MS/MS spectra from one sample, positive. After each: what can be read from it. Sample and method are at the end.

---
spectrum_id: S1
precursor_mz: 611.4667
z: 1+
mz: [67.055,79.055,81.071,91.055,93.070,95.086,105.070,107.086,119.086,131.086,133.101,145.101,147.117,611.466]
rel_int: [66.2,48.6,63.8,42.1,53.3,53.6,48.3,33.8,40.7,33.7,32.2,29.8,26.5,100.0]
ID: Composition C39H63O5+; not identified further. Collision energy 27.5.
Peak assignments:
67.055: C5H7+
79.055: C6H7+
81.071: C6H9+
91.055: C7H7+
93.070: C7H9+
95.086: C7H11+
105.070: C8H9+
107.086: C8H11+
119.086: C9H11+
131.086: C10H11+
133.101: C10H13+
145.101: C11H13+
147.117: C11H15+
611.466: precursor

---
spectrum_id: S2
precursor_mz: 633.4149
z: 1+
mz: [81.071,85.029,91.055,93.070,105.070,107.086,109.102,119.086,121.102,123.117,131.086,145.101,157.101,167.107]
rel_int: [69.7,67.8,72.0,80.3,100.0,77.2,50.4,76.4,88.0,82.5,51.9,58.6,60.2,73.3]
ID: Composition C40H57O6+; not identified further. Class: Prenol lipids. Collision energy 27.5.
Peak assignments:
81.071: C6H9+
85.029: C4H5O2+
91.055: C7H7+
93.070: C7H9+
105.070: C8H9+
107.086: C8H11+
109.102: C8H13+
119.086: C9H11+
121.102: C9H13+
123.117: C9H15+
131.086: C10H11+
145.101: C11H13+
157.101: C12H13+
167.107: C10H15O2+

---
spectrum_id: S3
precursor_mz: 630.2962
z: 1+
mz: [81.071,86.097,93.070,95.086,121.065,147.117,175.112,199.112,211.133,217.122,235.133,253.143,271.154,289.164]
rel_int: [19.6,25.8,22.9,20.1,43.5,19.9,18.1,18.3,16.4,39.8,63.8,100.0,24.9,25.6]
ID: Composition C26H48NO16+; not identified further. Collision energy 27.5.
Peak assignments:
81.071: C6H9+
93.070: C7H9+
95.086: C7H11+
121.065: C8H9O+
147.117: C11H15+
175.112: C12H15O+
199.112: C14H15O+
211.133: C12H19O3+
217.122: C14H17O2+
235.133: C14H19O3+
253.143: C14H21O4+
271.154: C14H23O5+
289.164: C14H25O6+

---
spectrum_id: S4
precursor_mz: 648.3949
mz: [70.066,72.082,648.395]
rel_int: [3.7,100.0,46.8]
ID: Unknown. Collision energy 27.5.

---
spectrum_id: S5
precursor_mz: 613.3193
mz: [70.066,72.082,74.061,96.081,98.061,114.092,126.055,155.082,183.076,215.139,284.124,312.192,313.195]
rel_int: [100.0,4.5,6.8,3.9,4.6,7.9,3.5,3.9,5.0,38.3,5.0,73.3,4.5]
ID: Not annotated. Collision energy 27.5.

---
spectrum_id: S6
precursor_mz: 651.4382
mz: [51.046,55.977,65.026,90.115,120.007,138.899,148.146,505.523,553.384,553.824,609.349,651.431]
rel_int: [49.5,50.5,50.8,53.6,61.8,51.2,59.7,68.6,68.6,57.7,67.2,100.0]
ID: No confident match or formula. Collision energy 27.5.

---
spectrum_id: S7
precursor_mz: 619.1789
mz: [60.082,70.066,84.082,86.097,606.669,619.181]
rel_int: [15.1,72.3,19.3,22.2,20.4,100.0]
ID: Unknown. Collision energy 27.5.

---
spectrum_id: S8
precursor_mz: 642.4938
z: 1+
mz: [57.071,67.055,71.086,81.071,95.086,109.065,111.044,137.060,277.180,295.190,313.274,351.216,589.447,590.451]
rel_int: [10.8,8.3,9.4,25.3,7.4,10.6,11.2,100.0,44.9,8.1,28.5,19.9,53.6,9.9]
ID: Ion C36H68NO8+, likely [M+NH4]+ of C36H64O8; structure open. Collision energy 27.5.
Peak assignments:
57.071: C4H9+
67.055: C5H7+
71.086: C5H11+
81.071: C6H9+
95.086: C7H11+
109.065: C7H9O+
111.044: C6H7O2+
137.060: C8H9O2+
277.180: C17H25O3+
295.190: C17H27O4+
313.274: C19H37O3+
589.447: C36H61O6+ loss of 2 H2O + NH3

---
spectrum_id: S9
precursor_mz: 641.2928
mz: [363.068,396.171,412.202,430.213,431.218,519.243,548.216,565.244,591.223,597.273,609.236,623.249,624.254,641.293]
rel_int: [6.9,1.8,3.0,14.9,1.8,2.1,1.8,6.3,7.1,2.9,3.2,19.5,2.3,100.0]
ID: Unassigned. Collision energy 27.5.

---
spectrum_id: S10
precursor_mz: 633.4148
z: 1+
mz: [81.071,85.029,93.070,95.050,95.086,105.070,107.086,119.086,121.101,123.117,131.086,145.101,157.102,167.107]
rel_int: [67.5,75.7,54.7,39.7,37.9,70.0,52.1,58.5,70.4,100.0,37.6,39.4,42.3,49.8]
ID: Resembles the [M+H]+ spectrum of Fucoxanthin (CC(=O)OC1CC(C)(C)C(=C=CC(C)=CC=CC(C)=CC=CC=C(C)C=CC=C(C)C(=O)CC23OC2(C)CC(O)CC3(C)C)C(C)(O)C1, m/z 659.4306); the precursor differs by -C2H2. Likely C40H56O6, observed as [M+H]+. The scaffold is a hypothesis. Collision energy 27.5.
Peak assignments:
81.071: C6H9+
93.070: C7H9+
95.050: C6H7O+
95.086: C7H11+
105.070: C8H9+
107.086: C8H11+
119.086: C9H11+
121.101: C9H13+
131.086: C10H11+
145.101: C11H13+
157.102: C12H13+

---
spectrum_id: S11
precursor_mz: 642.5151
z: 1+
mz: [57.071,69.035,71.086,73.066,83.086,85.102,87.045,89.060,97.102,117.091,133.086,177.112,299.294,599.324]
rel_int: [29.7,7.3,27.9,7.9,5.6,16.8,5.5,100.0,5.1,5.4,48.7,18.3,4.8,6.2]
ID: Ion C33H72NO10+, likely [M+NH4]+ of C33H68O10; structure open. Class: Organooxygen compounds. Collision energy 27.5.
Candidates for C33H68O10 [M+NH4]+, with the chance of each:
0.30 CCCCCCCCCCCCCCCOCCOCCOCCOCCOCCOCCOCCOCCOCCO
0.70 none of these
Peak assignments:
57.071: C4H9+
71.086: C5H11+
73.066: C4H9O+
83.086: C6H11+
85.102: C6H13+
87.045: C4H7O2+
89.060: C4H9O2+
97.102: C7H13+
117.091: C6H13O2+
133.086: C6H13O3+
177.112: C8H17O4+

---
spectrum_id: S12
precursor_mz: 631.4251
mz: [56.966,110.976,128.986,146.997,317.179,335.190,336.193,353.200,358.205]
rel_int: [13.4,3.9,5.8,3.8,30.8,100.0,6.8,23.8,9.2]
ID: Unknown. Collision energy 27.5.

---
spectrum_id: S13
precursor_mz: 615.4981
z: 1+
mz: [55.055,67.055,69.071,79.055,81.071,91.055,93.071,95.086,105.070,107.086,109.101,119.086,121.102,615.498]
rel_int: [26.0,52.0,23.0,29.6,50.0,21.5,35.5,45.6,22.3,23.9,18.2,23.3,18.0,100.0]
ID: Ion C39H67O5+, likely [M+H]+ of C39H66O5; structure open. Class: Glycerolipids. Collision energy 27.5.
Peak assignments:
55.055: C4H7+
67.055: C5H7+
69.071: C5H9+
79.055: C6H7+
81.071: C6H9+
91.055: C7H7+
93.071: C7H9+
95.086: C7H11+
105.070: C8H9+
107.086: C8H11+
109.101: C8H13+
119.086: C9H11+
121.102: C9H13+
615.498: precursor

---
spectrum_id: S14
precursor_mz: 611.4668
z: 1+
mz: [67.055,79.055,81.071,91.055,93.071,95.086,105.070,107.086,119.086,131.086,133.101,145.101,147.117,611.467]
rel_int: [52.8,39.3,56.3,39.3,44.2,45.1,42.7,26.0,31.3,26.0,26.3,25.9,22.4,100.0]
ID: Composition C39H63O5+; not identified further. Collision energy 27.5.
Peak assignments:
67.055: C5H7+
79.055: C6H7+
81.071: C6H9+
91.055: C7H7+
93.071: C7H9+
95.086: C7H11+
105.070: C8H9+
107.086: C8H11+
119.086: C9H11+
131.086: C10H11+
133.101: C10H13+
145.101: C11H13+
147.117: C11H15+
611.467: precursor

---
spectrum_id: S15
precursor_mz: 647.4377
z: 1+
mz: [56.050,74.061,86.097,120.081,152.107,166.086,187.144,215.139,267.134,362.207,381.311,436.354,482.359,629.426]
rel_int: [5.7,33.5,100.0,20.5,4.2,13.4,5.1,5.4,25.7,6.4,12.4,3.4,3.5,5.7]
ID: Ion C35H59N4O7+, likely [M+H]+ of C35H58N4O7; structure open. Class: Polypeptides. Collision energy 27.5.
Peak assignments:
56.050: C3H6N+
74.061: C3H8NO+
86.097: C5H12N+
120.081: C8H10N+
152.107: C9H14NO+
166.086: C9H12NO2+
187.144: C9H19N2O2+
215.139: C10H19N2O3+
267.134: C13H19N2O4+
381.311: C22H41N2O3+

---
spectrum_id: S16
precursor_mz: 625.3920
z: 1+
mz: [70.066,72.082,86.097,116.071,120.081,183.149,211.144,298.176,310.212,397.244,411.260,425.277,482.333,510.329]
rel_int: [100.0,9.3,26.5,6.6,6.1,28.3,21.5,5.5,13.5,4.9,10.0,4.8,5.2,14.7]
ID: Ion C30H53N6O8+, likely [M+H]+ of C30H52N6O8; structure open. Collision energy 27.5.
Peak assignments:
70.066: C4H8N+
72.082: C4H10N+
86.097: C5H12N+
116.071: C5H10NO2+
120.081: C8H10N+
183.149: C10H19N2O+
211.144: C11H19N2O2+
397.244: C19H33N4O5+
411.260: C20H35N4O5+
425.277: C21H37N4O5+
510.329: C25H44N5O6+

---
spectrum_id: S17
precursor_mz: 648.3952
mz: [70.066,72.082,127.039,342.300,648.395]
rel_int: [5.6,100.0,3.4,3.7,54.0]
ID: No confident match or formula. Collision energy 27.5.

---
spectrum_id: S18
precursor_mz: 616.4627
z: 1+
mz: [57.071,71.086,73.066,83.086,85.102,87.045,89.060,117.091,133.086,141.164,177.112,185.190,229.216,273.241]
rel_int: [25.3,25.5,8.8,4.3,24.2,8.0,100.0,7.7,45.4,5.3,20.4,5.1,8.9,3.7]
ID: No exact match. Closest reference: Polidocanol, CCCCCCCCCCCCOCCOCCOCCOCCOCCOCCOCCOCCOCCO ([M+NH4]+ 600.4681), shifted by +15.9949 (+O). So [M+NH4]+ of C30H62O11. Likely change: an extra oxygen (hydroxylated or oxidized form). The scaffold is a hypothesis. Collision energy 27.5.
Peak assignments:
57.071: C4H9+
71.086: C5H11+
73.066: C4H9O+
83.086: C6H11+
85.102: C6H13+
87.045: C4H7O2+
89.060: C4H9O2+
117.091: C6H13O2+
133.086: C6H13O3+
177.112: C8H17O4+
185.190: C12H25O+
229.216: C14H29O2+

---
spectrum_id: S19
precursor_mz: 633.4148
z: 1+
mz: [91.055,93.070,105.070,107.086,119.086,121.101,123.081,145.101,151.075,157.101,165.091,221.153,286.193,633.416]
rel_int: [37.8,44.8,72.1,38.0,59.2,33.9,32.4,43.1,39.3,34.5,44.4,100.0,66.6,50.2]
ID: Ion formula probably C40H57O6+. Collision energy 27.5.
Peak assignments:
91.055: C7H7+
93.070: C7H9+
105.070: C8H9+
107.086: C8H11+
119.086: C9H11+
121.101: C9H13+
123.081: C8H11O+
145.101: C11H13+
151.075: C9H11O2+
157.101: C12H13+
165.091: C10H13O2+
221.153: C14H21O2+
286.193: C19H26O2+•
633.416: precursor

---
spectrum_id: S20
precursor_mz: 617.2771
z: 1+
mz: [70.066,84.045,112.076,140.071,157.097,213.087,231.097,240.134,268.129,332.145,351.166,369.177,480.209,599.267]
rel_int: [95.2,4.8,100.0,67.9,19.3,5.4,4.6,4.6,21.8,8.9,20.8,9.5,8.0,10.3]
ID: Ion C25H41N6O12+, likely [M+H]+ of C25H40N6O12; structure open. Class: Polypeptides. Collision energy 27.5.
Candidates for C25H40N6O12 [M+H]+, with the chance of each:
0.19 CC(=O)N1CCCC1C(=O)NC(CCC(N)=O)C(=O)NC(C(=O)NC(CCC(=O)O)C(=O)NC(C(=O)O)C(C)O)C(C)O (in silico)
0.81 none of these
Peak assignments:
70.066: C4H8N+
84.045: C4H6NO+
112.076: C6H10NO+
140.071: C7H10NO2+
157.097: C7H13N2O2+
213.087: C9H13N2O4+
231.097: C9H15N2O5+
268.129: C12H18N3O4+
599.267: C25H39N6O11+ loss of H2O

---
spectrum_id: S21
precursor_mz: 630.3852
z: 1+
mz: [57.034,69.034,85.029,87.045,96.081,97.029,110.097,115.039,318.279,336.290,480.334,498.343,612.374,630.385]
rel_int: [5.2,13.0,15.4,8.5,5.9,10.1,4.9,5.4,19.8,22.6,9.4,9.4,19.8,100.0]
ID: Ion formula probably C32H56NO11+. Collision energy 27.5.
Peak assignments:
57.034: C3H5O+
69.034: C4H5O+
85.029: C4H5O2+
87.045: C4H7O2+
96.081: C6H10N+
97.029: C5H5O2+
110.097: C7H12N+
115.039: C5H7O3+
318.279: C21H36NO+
336.290: C21H38NO2+
480.334: C27H46NO6+
498.343: C27H48NO7+
612.374: C32H54NO10+ loss of H2O
630.385: precursor

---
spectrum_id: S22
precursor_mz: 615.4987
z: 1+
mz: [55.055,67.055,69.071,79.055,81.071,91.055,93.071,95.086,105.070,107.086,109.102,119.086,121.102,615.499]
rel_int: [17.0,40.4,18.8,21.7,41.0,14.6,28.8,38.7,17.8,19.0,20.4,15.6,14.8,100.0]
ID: Ion C39H67O5+, likely [M+H]+ of C39H66O5; structure open. Class: Glycerolipids. Collision energy 27.5.
Peak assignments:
55.055: C4H7+
67.055: C5H7+
69.071: C5H9+
79.055: C6H7+
81.071: C6H9+
91.055: C7H7+
93.071: C7H9+
95.086: C7H11+
105.070: C8H9+
107.086: C8H11+
109.102: C8H13+
119.086: C9H11+
121.102: C9H13+
615.499: precursor

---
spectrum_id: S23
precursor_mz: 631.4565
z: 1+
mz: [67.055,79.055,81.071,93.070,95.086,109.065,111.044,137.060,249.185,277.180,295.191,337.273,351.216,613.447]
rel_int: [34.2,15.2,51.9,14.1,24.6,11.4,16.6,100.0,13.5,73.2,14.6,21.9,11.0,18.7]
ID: Ion C38H63O7+, likely [M+H]+ of C38H62O7; structure open. Collision energy 27.5.
Peak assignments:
67.055: C5H7+
79.055: C6H7+
81.071: C6H9+
93.070: C7H9+
95.086: C7H11+
109.065: C7H9O+
111.044: C6H7O2+
137.060: C8H9O2+
249.185: C16H25O2+
277.180: C17H25O3+
295.191: C17H27O4+
613.447: C38H61O6+ loss of H2O

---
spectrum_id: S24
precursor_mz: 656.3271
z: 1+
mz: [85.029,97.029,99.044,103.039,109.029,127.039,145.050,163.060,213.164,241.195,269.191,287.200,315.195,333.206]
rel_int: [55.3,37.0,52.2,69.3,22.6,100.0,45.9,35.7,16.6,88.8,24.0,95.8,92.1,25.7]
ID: Ion C32H50NO13+, likely [M+NH4]+ of C32H46O13; structure open. Collision energy 27.5.
Peak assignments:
85.029: C4H5O2+
97.029: C5H5O2+
99.044: C5H7O2+
103.039: C4H7O3+
109.029: C6H5O2+
127.039: C6H7O3+
145.050: C6H9O4+
163.060: C6H11O5+
213.164: C16H21+
241.195: C18H25+
269.191: C19H25O+
287.200: C19H27O2+
333.206: C20H29O4+

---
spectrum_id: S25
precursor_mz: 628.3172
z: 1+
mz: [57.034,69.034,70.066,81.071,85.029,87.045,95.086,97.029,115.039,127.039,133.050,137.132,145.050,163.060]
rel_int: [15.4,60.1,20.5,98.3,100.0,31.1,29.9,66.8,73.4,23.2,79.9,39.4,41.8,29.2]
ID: Composition C27H50NO15+; not identified further. Collision energy 27.5.
Peak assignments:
57.034: C3H5O+
69.034: C4H5O+
81.071: C6H9+
85.029: C4H5O2+
87.045: C4H7O2+
95.086: C7H11+
97.029: C5H5O2+
115.039: C5H7O3+
127.039: C6H7O3+
133.050: C5H9O4+
137.132: C10H17+
145.050: C6H9O4+
163.060: C6H11O5+

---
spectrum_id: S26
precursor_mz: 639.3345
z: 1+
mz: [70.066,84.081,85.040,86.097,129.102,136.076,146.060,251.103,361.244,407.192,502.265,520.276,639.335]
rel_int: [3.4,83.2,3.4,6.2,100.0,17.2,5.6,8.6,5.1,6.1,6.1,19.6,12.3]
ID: Ion C29H47N6O10+, likely [M+H]+ of C29H46N6O10; structure open. Class: Polypeptides. Collision energy 27.5.
Peak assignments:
84.081: C5H10N+
86.097: C5H12N+
129.102: C6H13N2O+
136.076: C8H10NO+
146.060: C9H8NO+
251.103: C12H15N2O4+
361.244: C16H33N4O5+
502.265: C24H40NO10+
520.276: C25H38N5O7+
639.335: precursor

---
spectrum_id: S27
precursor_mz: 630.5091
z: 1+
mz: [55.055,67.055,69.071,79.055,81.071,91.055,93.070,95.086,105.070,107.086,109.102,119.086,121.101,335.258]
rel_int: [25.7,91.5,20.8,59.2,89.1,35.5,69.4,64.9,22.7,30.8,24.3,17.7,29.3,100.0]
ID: Level 3: DG 18:3_18:3 | C39H64O5 | [M+NH4]+. Collision energy 27.5.
Peak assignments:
55.055: C4H7+
67.055: C5H7+
69.071: C5H9+
79.055: C6H7+
81.071: C6H9+
91.055: C7H7+
93.070: C7H9+
95.086: C7H11+
105.070: C8H9+
107.086: C8H11+
109.102: C8H13+
119.086: C9H11+
121.101: C9H13+
335.258: C21H35O3+

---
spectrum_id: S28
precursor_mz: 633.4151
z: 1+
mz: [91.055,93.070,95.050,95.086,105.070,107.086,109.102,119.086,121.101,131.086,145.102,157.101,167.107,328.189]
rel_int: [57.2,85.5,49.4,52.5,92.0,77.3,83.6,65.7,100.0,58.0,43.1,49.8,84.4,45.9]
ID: Level 3: related to the [M+H]+ ion of Fucoxanthin, CC(=O)OC1CC(C)(C)C(=C=CC(C)=CC=CC(C)=CC=CC=C(C)C=CC=C(C)C(=O)CC23OC2(C)CC(O)CC3(C)C)C(C)(O)C1, with -C2H2 (-26.0157 Da). So [M+H]+ of C40H56O6. Treat the relationship as a lead only. Collision energy 27.5.
Peak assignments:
91.055: C7H7+
93.070: C7H9+
95.050: C6H7O+
95.086: C7H11+
105.070: C8H9+
107.086: C8H11+
109.102: C8H13+
119.086: C9H11+
121.101: C9H13+
131.086: C10H11+
145.102: C11H13+
157.101: C12H13+

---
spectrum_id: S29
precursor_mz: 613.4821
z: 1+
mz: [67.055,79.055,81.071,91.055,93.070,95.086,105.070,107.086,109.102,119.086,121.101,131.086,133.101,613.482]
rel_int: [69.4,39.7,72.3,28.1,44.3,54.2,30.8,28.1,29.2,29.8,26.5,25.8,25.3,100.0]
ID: Ion C39H65O5+, likely [M+H]+ of C39H64O5; structure open. Collision energy 27.5.
Peak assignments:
67.055: C5H7+
79.055: C6H7+
81.071: C6H9+
91.055: C7H7+
93.070: C7H9+
95.086: C7H11+
105.070: C8H9+
107.086: C8H11+
109.102: C8H13+
119.086: C9H11+
121.101: C9H13+
131.086: C10H11+
133.101: C10H13+
613.482: precursor

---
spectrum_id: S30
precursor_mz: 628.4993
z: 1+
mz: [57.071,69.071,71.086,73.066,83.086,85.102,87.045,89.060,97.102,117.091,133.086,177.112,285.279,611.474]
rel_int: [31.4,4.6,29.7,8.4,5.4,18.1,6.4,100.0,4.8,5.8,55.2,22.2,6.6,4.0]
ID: Ion C32H70NO10+, likely [M+NH4]+ of C32H66O10; structure open. Class: Organooxygen compounds. Collision energy 27.5.
Candidates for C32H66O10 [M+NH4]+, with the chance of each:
0.50 CCCCCCCCCCCCCCOCCOCCOCCOCCOCCOCCOCCOCCOCCO
0.50 none of these
Peak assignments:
57.071: C4H9+
69.071: C5H9+
71.086: C5H11+
73.066: C4H9O+
83.086: C6H11+
85.102: C6H13+
87.045: C4H7O2+
89.060: C4H9O2+
97.102: C7H13+
117.091: C6H13O2+
133.086: C6H13O3+
177.112: C8H17O4+
285.279: C18H37O2+
611.474: C32H67O10+ loss of NH3

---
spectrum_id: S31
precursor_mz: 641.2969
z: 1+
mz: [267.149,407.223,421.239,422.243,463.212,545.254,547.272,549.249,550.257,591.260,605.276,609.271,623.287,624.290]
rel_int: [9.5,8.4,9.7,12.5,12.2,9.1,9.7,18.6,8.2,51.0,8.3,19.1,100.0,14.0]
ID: Ion C36H41N4O7+, likely [M+H]+ of C36H40N4O7; structure open. Class: Tetrapyrroles and derivatives. Collision energy 27.5.
Peak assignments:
267.149: C17H19N2O+
422.243: C22H34N2O6+•
545.254: C33H37O7+ loss of C3H4N4
549.249: C33H33N4O4+ loss of C3H8O3
550.257: C30H36N3O7+ loss of C6H5N
591.260: C35H35N4O5+ loss of CH6O2
605.276: C36H37N4O5+ loss of 2 H2O
609.271: C35H37N4O6+ loss of CH4O
623.287: C36H39N4O6+ loss of H2O

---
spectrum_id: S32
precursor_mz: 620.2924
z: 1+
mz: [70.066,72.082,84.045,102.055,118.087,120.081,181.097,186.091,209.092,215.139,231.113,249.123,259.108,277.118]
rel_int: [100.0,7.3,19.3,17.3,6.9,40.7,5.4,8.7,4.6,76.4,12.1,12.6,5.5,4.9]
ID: Composition C29H42N5O10+; not identified further. Collision energy 27.5.
Peak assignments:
70.066: C4H8N+
72.082: C4H10N+
84.045: C4H6NO+
102.055: C4H8NO2+
118.087: C5H12NO2+
120.081: C8H10N+
181.097: C9H13N2O2+
186.091: C12H12NO+
209.092: C10H13N2O3+
215.139: C10H19N2O3+
231.113: C13H15N2O2+
249.123: C13H17N2O3+
259.108: C14H15N2O3+
277.118: C14H17N2O4+

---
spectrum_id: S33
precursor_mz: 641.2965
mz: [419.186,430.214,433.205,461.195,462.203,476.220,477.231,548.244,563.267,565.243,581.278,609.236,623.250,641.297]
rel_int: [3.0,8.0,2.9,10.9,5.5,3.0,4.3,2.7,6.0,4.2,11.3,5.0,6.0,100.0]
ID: Unassigned. Collision energy 27.5.
